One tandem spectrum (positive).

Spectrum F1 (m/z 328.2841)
strong (>30%): 172.133 [C9H18NO2+] 328.282 [precursor]
medium (5-30%): 173.132 [C13H17+]
weak (<5%): 97.099 154.124 209.076 293.209
Annotation: Ion formula C19H38NO3+; adduct and structure open. (p = 0.99). Retention 269 s.

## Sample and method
Source: Homo sapiens
MS platform: maXis
Sample metadata: treatment: decomposition of donor body outdoors; material: skin swab; method: reverse phase C18, positive ESI, maXis II; clinical group: deceased; extract: 80% methanol
Dataset: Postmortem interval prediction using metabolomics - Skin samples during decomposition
